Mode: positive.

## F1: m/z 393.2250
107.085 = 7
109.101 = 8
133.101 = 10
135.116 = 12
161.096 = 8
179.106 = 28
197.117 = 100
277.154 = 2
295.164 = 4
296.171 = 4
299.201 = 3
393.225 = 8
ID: Ion formula C22H33O6+; adduct and structure open. Estimated probability 1.00. tR 5.4 min.
Fragment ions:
107.085 C8H11+
109.101 C8H13+
135.116 C10H15+
161.096 C11H13O+
179.106 C11H15O2+
393.225 C22H33O6+ (precursor)

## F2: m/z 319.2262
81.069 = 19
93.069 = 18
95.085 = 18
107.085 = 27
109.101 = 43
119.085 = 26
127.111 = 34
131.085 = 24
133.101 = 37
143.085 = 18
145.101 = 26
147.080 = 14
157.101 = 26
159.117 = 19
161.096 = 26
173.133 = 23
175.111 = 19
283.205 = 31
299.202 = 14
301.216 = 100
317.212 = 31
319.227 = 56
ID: Ion formula C20H31O3+; adduct and structure open. Estimated probability 0.99. tR 5.5 min.
Fragment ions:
81.069 C6H9+
93.069 C7H9+
95.085 C7H11+
107.085 C8H11+
109.101 C8H13+
119.085 C9H11+
147.080 C10H11O+
161.096 C11H13O+
175.111 C12H15O+
283.205 C20H27O+
301.216 C20H29O2+
319.227 C20H31O3+ (precursor)

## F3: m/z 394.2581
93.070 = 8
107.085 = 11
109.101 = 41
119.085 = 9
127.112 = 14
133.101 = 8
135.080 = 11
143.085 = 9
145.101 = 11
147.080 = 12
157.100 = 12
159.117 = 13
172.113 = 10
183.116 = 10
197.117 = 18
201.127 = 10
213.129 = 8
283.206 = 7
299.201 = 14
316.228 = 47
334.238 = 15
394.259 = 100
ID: Ion formula C22H36NO5+; adduct and structure open. Estimated probability 0.98. tR 5.6 min.
Fragment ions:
93.070 C7H9+
107.085 C8H11+
109.101 C8H13+
119.085 C9H11+
135.080 C9H11O+
147.080 C10H11O+
201.127 C14H17O+
283.206 C20H27O+
299.201 C20H27O2+
316.228 C20H30NO2+
334.238 C20H32NO3+
394.259 C22H36NO5+ (precursor)

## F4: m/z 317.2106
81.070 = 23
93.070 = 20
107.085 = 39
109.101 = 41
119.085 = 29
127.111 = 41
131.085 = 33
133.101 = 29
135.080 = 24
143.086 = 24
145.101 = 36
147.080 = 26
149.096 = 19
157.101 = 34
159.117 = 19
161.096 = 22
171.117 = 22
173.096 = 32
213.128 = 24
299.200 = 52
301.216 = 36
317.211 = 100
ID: Ion formula C20H29O3+; adduct and structure open. Estimated probability 0.99. tR 6.1 min.
Fragment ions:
81.070 C6H9+
93.070 C7H9+
107.085 C8H11+
109.101 C8H13+
119.085 C9H11+
135.080 C9H11O+
147.080 C10H11O+
149.096 C10H13O+
161.096 C11H13O+
173.096 C12H13O+
213.128 C15H17O+
299.200 C20H27O2+
317.211 C20H29O3+ (precursor)

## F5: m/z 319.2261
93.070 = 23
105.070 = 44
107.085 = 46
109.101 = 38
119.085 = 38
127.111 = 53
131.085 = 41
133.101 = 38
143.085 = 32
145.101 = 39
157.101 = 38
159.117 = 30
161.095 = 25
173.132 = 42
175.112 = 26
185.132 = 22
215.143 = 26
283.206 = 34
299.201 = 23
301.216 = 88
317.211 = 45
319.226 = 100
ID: Ion formula C20H31O3+; adduct and structure open. Estimated probability 0.99. tR 6.2 min.
Fragment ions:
93.070 C7H9+
105.070 C8H9+
107.085 C8H11+
109.101 C8H13+
119.085 C9H11+
161.095 C11H13O+
175.112 C12H15O+
215.143 C15H19O+
283.206 C20H27O+
301.216 C20H29O2+
319.226 C20H31O3+ (precursor)

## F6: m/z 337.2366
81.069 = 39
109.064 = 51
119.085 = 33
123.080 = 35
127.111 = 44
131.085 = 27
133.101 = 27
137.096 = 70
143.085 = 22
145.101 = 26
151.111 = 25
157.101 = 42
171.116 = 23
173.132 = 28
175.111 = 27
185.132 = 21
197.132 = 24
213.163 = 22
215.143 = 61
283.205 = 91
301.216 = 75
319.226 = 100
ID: C20H33O4+; most likely C20H32O4 as [M+H]+. No structure assigned. Estimated probability 0.77. tR 6.4 min.
Fragment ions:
81.069 C6H9+
109.064 C7H9O+
119.085 C9H11+
123.080 C8H11O+
137.096 C9H13O+
151.111 C10H15O+
175.111 C12H15O+
283.205 C20H27O+
301.216 C20H29O2+
319.226 C20H31O3+

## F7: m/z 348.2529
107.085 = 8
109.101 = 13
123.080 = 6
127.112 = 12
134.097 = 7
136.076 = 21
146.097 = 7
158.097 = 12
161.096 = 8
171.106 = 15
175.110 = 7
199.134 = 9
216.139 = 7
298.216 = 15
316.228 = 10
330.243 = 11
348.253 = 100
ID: Ion formula C21H34NO3+; adduct and structure open. Estimated probability 0.98. tR 6.5 min.
Fragment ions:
107.085 C8H11+
109.101 C8H13+
123.080 C8H11O+
134.097 C9H12N+
136.076 C8H10NO+
146.097 C10H12N+
161.096 C11H13O+
199.134 C14H17N+•
298.216 C20H28NO+
316.228 C20H30NO2+
330.243 C21H32NO2+
348.253 C21H34NO3+ (precursor)

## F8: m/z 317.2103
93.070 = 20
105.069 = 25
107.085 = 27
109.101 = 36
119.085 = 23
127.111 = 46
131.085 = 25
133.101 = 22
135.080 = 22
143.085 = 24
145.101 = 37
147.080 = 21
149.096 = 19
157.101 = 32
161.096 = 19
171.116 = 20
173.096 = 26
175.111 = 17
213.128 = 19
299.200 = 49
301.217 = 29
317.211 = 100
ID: Ion formula C20H29O3+; adduct and structure open. Estimated probability 1.00. tR 6.8 min.
Fragment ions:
93.070 C7H9+
105.069 C8H9+
107.085 C8H11+
109.101 C8H13+
119.085 C9H11+
135.080 C9H11O+
147.080 C10H11O+
149.096 C10H13O+
161.096 C11H13O+
173.096 C12H13O+
175.111 C12H15O+
213.128 C15H17O+
299.200 C20H27O2+
317.211 C20H29O3+ (precursor)

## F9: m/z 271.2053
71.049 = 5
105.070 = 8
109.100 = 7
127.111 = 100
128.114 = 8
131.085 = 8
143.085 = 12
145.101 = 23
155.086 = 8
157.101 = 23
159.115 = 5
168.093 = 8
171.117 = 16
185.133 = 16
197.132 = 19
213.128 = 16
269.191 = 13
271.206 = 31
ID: Ion formula C19H27O+; adduct and structure open. Estimated probability 0.98. tR 6.8 min.
Fragment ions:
71.049 C4H7O+
105.070 C8H9+
109.100 C8H13+
155.086 C12H11+
213.128 C15H17O+
271.206 C19H27O+ (precursor)

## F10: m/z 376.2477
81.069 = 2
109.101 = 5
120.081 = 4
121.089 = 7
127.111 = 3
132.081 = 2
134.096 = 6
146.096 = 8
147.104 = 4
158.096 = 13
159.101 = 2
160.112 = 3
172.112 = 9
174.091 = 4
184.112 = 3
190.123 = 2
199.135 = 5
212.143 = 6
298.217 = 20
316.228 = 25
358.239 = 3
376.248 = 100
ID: Ion formula C22H34NO4+; adduct and structure open. Estimated probability 1.00. tR 6.9 min.
Fragment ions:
81.069 C6H9+
109.101 C8H13+
120.081 C8H10N+
132.081 C9H10N+
134.096 C9H12N+
146.096 C10H12N+
147.104 C10H13N+•
158.096 C11H12N+
160.112 C11H14N+
172.112 C12H14N+
174.091 C11H12NO+
184.112 C13H14N+
190.123 C12H16NO+
212.143 C15H18N+
298.217 C20H28NO+
316.228 C20H30NO2+
376.248 C22H34NO4+ (precursor)

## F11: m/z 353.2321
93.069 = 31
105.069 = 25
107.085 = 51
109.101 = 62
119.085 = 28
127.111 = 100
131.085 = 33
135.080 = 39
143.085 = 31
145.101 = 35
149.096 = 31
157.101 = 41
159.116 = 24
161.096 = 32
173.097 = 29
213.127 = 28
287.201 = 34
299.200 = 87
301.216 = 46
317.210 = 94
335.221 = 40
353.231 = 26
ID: Ion formula C20H33O5+; adduct and structure open. Estimated probability 1.00. tR 7.1 min.
Fragment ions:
93.069 C7H9+
105.069 C8H9+
107.085 C8H11+
109.101 C8H13+
119.085 C9H11+
135.080 C9H11O+
149.096 C10H13O+
161.096 C11H13O+
173.097 C12H13O+
287.201 C19H27O2+
299.200 C20H27O2+
317.210 C20H29O3+
335.221 C20H31O4+
353.231 C20H33O5+ (precursor)

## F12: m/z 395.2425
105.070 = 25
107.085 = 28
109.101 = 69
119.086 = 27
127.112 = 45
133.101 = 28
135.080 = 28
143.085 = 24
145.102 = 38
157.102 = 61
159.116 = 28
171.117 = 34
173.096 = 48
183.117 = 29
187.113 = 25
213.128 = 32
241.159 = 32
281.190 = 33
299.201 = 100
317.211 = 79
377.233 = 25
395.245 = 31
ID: Ion formula C22H35O6+; adduct and structure open. Estimated probability 0.98. tR 7.2 min.
Fragment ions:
105.070 C8H9+
107.085 C8H11+
109.101 C8H13+
119.086 C9H11+
135.080 C9H11O+
173.096 C12H13O+
213.128 C15H17O+
281.190 C20H25O+
299.201 C20H27O2+
317.211 C20H29O3+
377.233 C22H33O5+
395.245 C22H35O6+ (precursor)

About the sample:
Source: Dictyota pinnatifida
MS platform: impact II
Preparation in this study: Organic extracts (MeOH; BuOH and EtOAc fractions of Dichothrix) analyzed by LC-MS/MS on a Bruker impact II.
Title: Sea Urchin Feeding studies
